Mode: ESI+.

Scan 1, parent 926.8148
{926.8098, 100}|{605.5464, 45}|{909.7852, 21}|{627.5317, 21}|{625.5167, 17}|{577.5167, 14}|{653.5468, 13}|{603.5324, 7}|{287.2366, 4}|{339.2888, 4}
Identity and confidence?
Level 3: TG 56:5 | C59H104O6 | [M+NH4]+. Sum composition; the individual chains are not resolved. Retention time: 10.5 min.
Peak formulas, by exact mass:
  287.2366 = C20H31O+
  339.2888 = C21H39O3+
  577.5167 = C37H69O4+
  603.5324 = C39H71O4+
  605.5464 = C39H73O4+
  625.5167 = C41H69O4+
  627.5317 = C41H71O4+
  653.5468 = C43H73O4+
  909.7852 = C59H105O6+ (NH3 lost)
  926.8098 = C59H108NO6+ (precursor)

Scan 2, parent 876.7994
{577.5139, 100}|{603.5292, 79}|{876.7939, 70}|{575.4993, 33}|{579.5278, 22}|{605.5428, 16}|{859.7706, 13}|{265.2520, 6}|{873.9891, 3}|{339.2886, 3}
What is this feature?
Lipid: TG 52:2 (C55H102O6, [M+NH4]+). Retention time: 10.6 min.
Peak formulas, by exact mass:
  265.2520 = C18H33O+
  575.4993 = C37H67O4+
  859.7706 = C55H103O6+ (NH3 lost)
  876.7939 = C55H106NO6+ (precursor)

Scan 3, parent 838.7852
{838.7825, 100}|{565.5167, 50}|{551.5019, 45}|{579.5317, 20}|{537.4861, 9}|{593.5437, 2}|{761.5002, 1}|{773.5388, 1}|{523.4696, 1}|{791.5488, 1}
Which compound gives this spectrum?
Level 3: TG 49:0 | C52H100O6 | [M+NH4]+. Retention time: 10.6 min.
Peak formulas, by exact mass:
  537.4861 = C34H65O4+
  551.5019 = C35H67O4+
  565.5167 = C36H69O4+
  579.5317 = C37H71O4+
  838.7825 = C52H104NO6+ (precursor)

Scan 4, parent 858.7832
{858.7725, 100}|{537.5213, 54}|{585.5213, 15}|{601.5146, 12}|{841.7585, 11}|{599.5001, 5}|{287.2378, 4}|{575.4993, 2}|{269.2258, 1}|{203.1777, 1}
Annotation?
Best ion formula, uncertain: C55H104NO5+. Retention time: 10.7 min.
Peak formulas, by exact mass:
  287.2378 = C20H31O+
  537.5213 = C35H69O3+
  575.4993 = C37H67O4+
  585.5213 = C39H69O3+
  601.5146 = C39H69O4+
  841.7585 = C55H101O5+ (NH3 lost)

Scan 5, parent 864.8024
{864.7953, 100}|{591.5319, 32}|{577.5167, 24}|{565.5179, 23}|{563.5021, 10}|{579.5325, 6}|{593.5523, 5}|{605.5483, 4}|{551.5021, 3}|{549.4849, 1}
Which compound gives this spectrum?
triacylglycerol; TG 51:1; C54H102O6; [M+NH4]+. Retention time: 10.7 min.
Peak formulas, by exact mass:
  551.5021 = C35H67O4+
  563.5021 = C36H67O4+
  565.5179 = C36H69O4+
  577.5167 = C37H69O4+
  579.5325 = C37H71O4+
  591.5319 = C38H71O4+
  593.5523 = C38H73O4+
  605.5483 = C39H73O4+
  864.7953 = C54H106NO6+ (precursor)

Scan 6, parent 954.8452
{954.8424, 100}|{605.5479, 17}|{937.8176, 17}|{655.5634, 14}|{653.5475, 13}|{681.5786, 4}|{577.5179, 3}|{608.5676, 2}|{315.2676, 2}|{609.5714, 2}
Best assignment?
Level 3: TG 58:5 | C61H108O6 | [M+NH4]+. Retention time: 10.7 min.
Peak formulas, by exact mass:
  315.2676 = C22H35O+
  577.5179 = C37H69O4+
  605.5479 = C39H73O4+
  653.5475 = C43H73O4+
  655.5634 = C43H75O4+
  681.5786 = C45H77O4+
  937.8176 = C61H109O6+ (NH3 lost)
  954.8424 = C61H112NO6+ (precursor)

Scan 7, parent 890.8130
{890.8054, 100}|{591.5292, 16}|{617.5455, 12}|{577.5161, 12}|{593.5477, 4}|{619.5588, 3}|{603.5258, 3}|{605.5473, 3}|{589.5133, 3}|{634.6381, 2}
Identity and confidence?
Formula only (level 4): ion C56H108NO6+; adduct uncertain. Retention time: 10.7 min.
Peak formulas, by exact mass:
  577.5161 = C37H69O4+
  593.5477 = C38H73O4+
  605.5473 = C39H73O4+
  617.5455 = C40H73O4+

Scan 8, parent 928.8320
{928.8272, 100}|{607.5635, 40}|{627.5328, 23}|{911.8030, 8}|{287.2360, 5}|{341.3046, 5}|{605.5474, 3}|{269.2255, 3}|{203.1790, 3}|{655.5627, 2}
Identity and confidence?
Level 3: TG 56:4 | C59H106O6 | [M+NH4]+. Retention time: 10.7 min.
Peak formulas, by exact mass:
  203.1790 = C15H23+
  269.2255 = C20H29+
  287.2360 = C20H31O+
  341.3046 = C21H41O3+
  605.5474 = C39H73O4+
  607.5635 = C39H75O4+
  627.5328 = C41H71O4+
  655.5627 = C43H75O4+
  911.8030 = C59H107O6+ (NH3 lost)
  928.8272 = C59H110NO6+ (precursor)

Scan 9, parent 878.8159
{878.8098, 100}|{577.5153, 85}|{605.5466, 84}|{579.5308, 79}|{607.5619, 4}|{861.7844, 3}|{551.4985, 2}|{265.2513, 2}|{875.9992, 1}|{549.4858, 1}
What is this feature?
triacylglycerol; TG 52:1; C55H104O6; [M+NH4]+. Retention time: 10.8 min.
Peak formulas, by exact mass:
  577.5153 = C37H69O4+
  579.5308 = C37H71O4+
  605.5466 = C39H73O4+
  607.5619 = C39H75O4+
  878.8098 = C55H108NO6+ (precursor)

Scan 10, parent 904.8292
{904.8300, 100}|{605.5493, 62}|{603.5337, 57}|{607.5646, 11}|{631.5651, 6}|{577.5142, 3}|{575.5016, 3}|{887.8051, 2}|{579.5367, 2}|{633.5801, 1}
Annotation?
triacylglycerol; TG 54:2; C57H106O6; [M+NH4]+. Retention time: 10.8 min.
Peak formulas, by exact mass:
  575.5016 = C37H67O4+
  577.5142 = C37H69O4+
  603.5337 = C39H71O4+
  605.5493 = C39H73O4+
  607.5646 = C39H75O4+
  631.5651 = C41H75O4+
  904.8300 = C57H110NO6+ (precursor)

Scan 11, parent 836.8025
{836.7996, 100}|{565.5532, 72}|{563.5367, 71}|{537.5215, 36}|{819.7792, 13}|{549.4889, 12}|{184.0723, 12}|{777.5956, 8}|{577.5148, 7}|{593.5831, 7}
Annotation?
Best ion formula, uncertain: C53H106NO5+. Retention time: 11.0 min.
Peak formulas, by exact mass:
  537.5215 = C35H69O3+
  563.5367 = C37H71O3+
  565.5532 = C37H73O3+
  593.5831 = C39H77O3+
  819.7792 = C53H103O5+ (NH3 lost)
  836.7996 = C53H106NO5+ (precursor)

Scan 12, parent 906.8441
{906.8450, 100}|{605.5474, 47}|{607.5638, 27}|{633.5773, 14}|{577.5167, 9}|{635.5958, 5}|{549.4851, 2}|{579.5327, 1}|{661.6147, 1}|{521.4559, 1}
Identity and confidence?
triacylglycerol; TG 54:1; C57H108O6; [M+NH4]+. Sum composition; the individual chains are not resolved. Retention time: 11.0 min.
Peak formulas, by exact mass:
  549.4851 = C35H65O4+
  577.5167 = C37H69O4+
  605.5474 = C39H73O4+
  607.5638 = C39H75O4+
  633.5773 = C41H77O4+
  635.5958 = C41H79O4+
  906.8450 = C57H112NO6+ (precursor)

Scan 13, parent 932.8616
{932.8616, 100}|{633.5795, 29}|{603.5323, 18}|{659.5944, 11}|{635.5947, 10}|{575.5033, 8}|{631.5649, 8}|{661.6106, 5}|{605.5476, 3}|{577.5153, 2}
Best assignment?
[M+NH4]+ of TG 56:2, C59H110O6 (rule-based lipid annotation). Only the total of carbons and double bonds is known. Retention time: 11.0 min.
Peak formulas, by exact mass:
  575.5033 = C37H67O4+
  577.5153 = C37H69O4+
  603.5323 = C39H71O4+
  605.5476 = C39H73O4+
  631.5649 = C41H75O4+
  633.5795 = C41H77O4+
  635.5947 = C41H79O4+
  659.5944 = C43H79O4+
  661.6106 = C43H81O4+
  932.8616 = C59H114NO6+ (precursor)

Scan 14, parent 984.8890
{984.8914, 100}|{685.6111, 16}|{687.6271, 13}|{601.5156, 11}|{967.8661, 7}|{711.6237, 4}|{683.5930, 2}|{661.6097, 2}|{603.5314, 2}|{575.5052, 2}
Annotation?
triacylglycerol; TG 60:4; C63H114O6; [M+NH4]+. Retention time: 11.0 min.
Peak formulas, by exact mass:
  575.5052 = C37H67O4+
  601.5156 = C39H69O4+
  603.5314 = C39H71O4+
  661.6097 = C43H81O4+
  683.5930 = C45H79O4+
  685.6111 = C45H81O4+
  687.6271 = C45H83O4+
  711.6237 = C47H83O4+
  967.8661 = C63H115O6+ (NH3 lost)
  984.8914 = C63H118NO6+ (precursor)

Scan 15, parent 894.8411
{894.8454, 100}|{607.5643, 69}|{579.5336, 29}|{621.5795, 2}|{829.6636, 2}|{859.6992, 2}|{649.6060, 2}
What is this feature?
Lipid: TG 53:0 (C56H108O6, [M+NH4]+). Retention time: 11.1 min.
Peak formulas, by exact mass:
  579.5336 = C37H71O4+
  607.5643 = C39H75O4+
  894.8454 = C56H112NO6+ (precursor)

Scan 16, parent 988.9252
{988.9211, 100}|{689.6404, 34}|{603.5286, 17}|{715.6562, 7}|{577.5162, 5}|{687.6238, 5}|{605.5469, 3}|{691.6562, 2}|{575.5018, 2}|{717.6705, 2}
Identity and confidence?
Lipid: TG 60:2 (C63H118O6, [M+NH4]+). Retention time: 11.5 min.
Peak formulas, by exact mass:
  575.5018 = C37H67O4+
  577.5162 = C37H69O4+
  605.5469 = C39H73O4+
  687.6238 = C45H83O4+
  689.6404 = C45H85O4+
  691.6562 = C45H87O4+
  715.6562 = C47H87O4+
  717.6705 = C47H89O4+
  988.9211 = C63H122NO6+ (precursor)

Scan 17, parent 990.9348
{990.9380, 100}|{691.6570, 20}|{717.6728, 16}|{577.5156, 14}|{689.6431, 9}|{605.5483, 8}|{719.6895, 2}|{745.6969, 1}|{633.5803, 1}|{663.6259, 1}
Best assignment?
[M+NH4]+ of TG 60:1, C63H120O6 (rule-based lipid annotation). Only the total of carbons and double bonds is known. Retention time: 11.8 min.
Peak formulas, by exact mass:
  577.5156 = C37H69O4+
  605.5483 = C39H73O4+
  689.6431 = C45H85O4+
  691.6570 = C45H87O4+
  717.6728 = C47H89O4+
  719.6895 = C47H91O4+
  990.9380 = C63H124NO6+ (precursor)

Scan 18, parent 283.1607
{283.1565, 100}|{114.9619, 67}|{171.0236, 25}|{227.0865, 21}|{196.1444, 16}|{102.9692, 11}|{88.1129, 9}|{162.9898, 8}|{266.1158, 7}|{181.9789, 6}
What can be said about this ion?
No confident match or formula. Retention time: 12.1 min.

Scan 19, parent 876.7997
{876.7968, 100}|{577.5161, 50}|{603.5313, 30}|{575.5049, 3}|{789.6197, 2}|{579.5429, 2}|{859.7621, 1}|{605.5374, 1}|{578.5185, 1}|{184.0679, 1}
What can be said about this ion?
[M+NH4]+ of TG 52:2, C55H102O6 (rule-based lipid annotation). Only the total of carbons and double bonds is known. Retention time: 14.5 min.
Peak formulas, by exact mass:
  575.5049 = C37H67O4+
  577.5161 = C37H69O4+
  603.5313 = C39H71O4+
  876.7968 = C55H106NO6+ (precursor)

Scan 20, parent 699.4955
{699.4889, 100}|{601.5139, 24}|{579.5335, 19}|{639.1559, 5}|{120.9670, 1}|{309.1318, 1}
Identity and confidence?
Ion C37H73NaO8P+, likely [M+Na]+ of C37H73O8P; structure open. Retention time: 17.5 min.
Peak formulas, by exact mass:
  579.5335 = C35H72NaO4+ (C2HO4P lost)
  601.5139 = C37H70NaO4+ (H3PO4 lost)
  699.4889 = C37H73NaO8P+ (precursor)

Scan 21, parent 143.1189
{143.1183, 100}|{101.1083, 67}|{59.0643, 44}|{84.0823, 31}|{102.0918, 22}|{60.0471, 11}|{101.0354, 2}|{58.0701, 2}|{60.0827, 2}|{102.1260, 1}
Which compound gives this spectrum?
Composition C7H15N2O+; not identified further. Retention time: 17.9 min.
Peak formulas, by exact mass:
  101.1083 = C5H13N2+ (C2H2O lost)
  102.0918 = C5H12NO+ (C2H3N lost)
  143.1183 = C7H15N2O+ (precursor)

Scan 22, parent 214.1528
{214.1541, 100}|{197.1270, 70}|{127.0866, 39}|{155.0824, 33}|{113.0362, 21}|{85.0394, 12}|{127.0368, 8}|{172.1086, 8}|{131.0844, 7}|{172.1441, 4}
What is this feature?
Best ion formula, uncertain: C10H20N3O2+. Retention time: 17.9 min.
Peak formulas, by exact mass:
  85.0394 = C3H5N2O+ (C7H15NO lost)
  127.0866 = C6H11N2O+ (C4H9NO lost)
  155.0824 = C7H11N2O2+ (C3H9N lost)
  172.1086 = C7H14N3O2+ (C3H6 lost)
  172.1441 = C8H18N3O+ (C2H2O lost)
  197.1270 = C10H17N2O2+ (NH3 lost)
  214.1541 = C10H20N3O2+ (precursor)

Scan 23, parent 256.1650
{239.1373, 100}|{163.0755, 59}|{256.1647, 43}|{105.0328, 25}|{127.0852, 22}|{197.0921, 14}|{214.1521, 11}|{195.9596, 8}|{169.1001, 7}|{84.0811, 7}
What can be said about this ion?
Best ion formula, uncertain: C12H22N3O3+. Retention time: 18.1 min.
Peak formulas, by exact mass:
  84.0811 = C5H10N+ (C7H12N2O3 lost)
  105.0328 = C7H5O+ (C5H17N3O2 lost)
  163.0755 = C10H11O2+ (C2H11N3O lost)
  197.0921 = C9H13N2O3+ (C3H9N lost)
  239.1373 = C12H19N2O3+ (NH3 lost)
  256.1647 = C12H22N3O3+ (precursor)

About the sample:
Organism: Homo sapiens
Sample metadata: material: postmortem serum; method: positive mode; clinical group: control (non-SIDS death)
Dataset: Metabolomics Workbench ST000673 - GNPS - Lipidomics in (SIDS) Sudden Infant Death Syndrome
